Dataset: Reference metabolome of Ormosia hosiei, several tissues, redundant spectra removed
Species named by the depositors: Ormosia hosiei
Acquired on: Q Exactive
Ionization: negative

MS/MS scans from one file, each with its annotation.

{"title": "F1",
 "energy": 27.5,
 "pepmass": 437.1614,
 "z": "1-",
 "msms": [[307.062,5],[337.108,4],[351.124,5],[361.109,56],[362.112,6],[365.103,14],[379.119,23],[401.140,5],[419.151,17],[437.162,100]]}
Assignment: Likely formula C25H26O7 ([M-H]-, ion C25H25O7-). Likely class: Isoflavonoids. Estimated probability 0.93.
Peak formulas, by exact mass: m/z 437.162 C25H25O7- precursor | m/z 419.151 C25H23O6- (H2O lost) | m/z 401.140 C25H21O5- (2 H2O lost) | m/z 379.119 C22H19O6- (C3H6O lost) | m/z 365.103 C21H17O6- (C4H8O lost) | m/z 361.109 C22H17O5- (C3H8O2 lost) | m/z 351.124 C21H19O5- (C4H6O2 lost) | m/z 337.108 C20H17O5- | m/z 307.062 C18H11O5-

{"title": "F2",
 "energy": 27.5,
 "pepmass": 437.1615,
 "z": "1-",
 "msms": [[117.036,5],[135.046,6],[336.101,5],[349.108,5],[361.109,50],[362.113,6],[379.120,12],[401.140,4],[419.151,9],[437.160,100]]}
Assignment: Likely formula C25H26O7 ([M-H]-, ion C25H25O7-). Likely class: Isoflavonoids. Estimated probability 0.92.
Peak formulas, by exact mass: m/z 437.160 C25H25O7- precursor | m/z 419.151 C25H23O6- (H2O lost) | m/z 401.140 C25H21O5- (2 H2O lost) | m/z 379.120 C22H19O6- (C3H6O lost) | m/z 361.109 C22H17O5- (C3H8O2 lost) | m/z 349.108 C21H17O5- (C4H8O2 lost) | m/z 117.036 C8H5O-

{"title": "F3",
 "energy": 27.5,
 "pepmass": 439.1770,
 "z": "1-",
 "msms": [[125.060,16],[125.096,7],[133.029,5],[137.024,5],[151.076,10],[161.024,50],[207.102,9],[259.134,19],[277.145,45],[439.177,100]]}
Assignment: The ion is C25H27O7-. Estimated probability 0.99.
Peak formulas, by exact mass: m/z 439.177 C25H27O7- precursor | m/z 277.145 C16H21O4- | m/z 259.134 C16H19O3- | m/z 207.102 C12H15O3- | m/z 161.024 C9H5O3- | m/z 151.076 C9H11O2- | m/z 137.024 C7H5O3- | m/z 133.029 C8H5O2- | m/z 125.096 C8H13O- | m/z 125.060 C7H9O2-

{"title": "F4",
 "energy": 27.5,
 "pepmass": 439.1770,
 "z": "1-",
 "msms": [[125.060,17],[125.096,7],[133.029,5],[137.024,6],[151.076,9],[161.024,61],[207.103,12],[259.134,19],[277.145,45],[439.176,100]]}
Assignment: The ion is C25H27O7-. Estimated probability 0.99.
Peak formulas, by exact mass: m/z 439.176 C25H27O7- precursor | m/z 277.145 C16H21O4- | m/z 259.134 C16H19O3- | m/z 207.103 C12H15O3- | m/z 161.024 C9H5O3- | m/z 151.076 C9H11O2- | m/z 137.024 C7H5O3- | m/z 133.029 C8H5O2- | m/z 125.060 C7H9O2-

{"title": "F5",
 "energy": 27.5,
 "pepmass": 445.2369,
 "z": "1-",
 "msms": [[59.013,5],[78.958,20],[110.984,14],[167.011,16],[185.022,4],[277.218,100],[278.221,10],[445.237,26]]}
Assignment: Likely formula C22H39O7P ([M-H]-, ion C22H38O7P-). Likely class: Glycerophospholipids. Estimated probability 0.98.
Peak formulas, by exact mass: m/z 445.237 C22H38O7P- precursor | m/z 277.218 C18H29O2- | m/z 185.022 C4H10O6P- | m/z 167.011 C4H8O5P-
Chance of each structure for C22H39O7P [M-H]-: CCC=CCC=CCC=CCCCCCCCC(=O)OCC(O)COP(=O)(O)OC (in silico) (13%) | CCC=CCC=CCC=CCCCCCCCC(=O)OC(CO)COP(=O)(O)OC (in silico) (4%) | something else (83%)

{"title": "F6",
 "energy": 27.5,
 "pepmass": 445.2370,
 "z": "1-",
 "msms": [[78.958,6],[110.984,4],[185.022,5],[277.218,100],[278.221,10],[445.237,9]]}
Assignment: Likely formula C22H39O7P ([M-H]-, ion C22H38O7P-). Likely class: Glycerophospholipids. Estimated probability 0.98.
Peak formulas, by exact mass: m/z 445.237 C22H38O7P- precursor | m/z 277.218 C18H29O2- | m/z 185.022 C4H10O6P- | m/z 110.984 CH4O4P-
Chance of each structure for C22H39O7P [M-H]-: CCC=CCC=CCC=CCCCCCCCC(=O)OCC(O)COP(=O)(O)OC (in silico) (13%) | CCC=CCC=CCC=CCCCCCCCC(=O)OC(CO)COP(=O)(O)OC (in silico) (4%) | something else (83%)

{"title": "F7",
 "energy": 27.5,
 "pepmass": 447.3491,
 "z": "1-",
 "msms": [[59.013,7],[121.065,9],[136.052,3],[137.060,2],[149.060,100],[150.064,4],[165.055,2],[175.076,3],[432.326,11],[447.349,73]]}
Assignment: The ion is C28H47O4-. Likely class: Prenol lipids. Estimated probability 1.00.
Peak formulas, by exact mass: m/z 447.349 C28H47O4- precursor | m/z 432.326 C27H44O4-• | m/z 149.060 C9H9O2- | m/z 121.065 C8H9O-

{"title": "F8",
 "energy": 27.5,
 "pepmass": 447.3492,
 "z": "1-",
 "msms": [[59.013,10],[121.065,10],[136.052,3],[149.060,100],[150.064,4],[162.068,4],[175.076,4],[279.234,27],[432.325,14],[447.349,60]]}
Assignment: The ion is C28H47O4-. Likely class: Prenol lipids. Estimated probability 1.00.
Peak formulas, by exact mass: m/z 447.349 C28H47O4- precursor | m/z 432.325 C27H44O4-• | m/z 279.234 C18H31O2- | m/z 175.076 C11H11O2- | m/z 149.060 C9H9O2- | m/z 121.065 C8H9O-
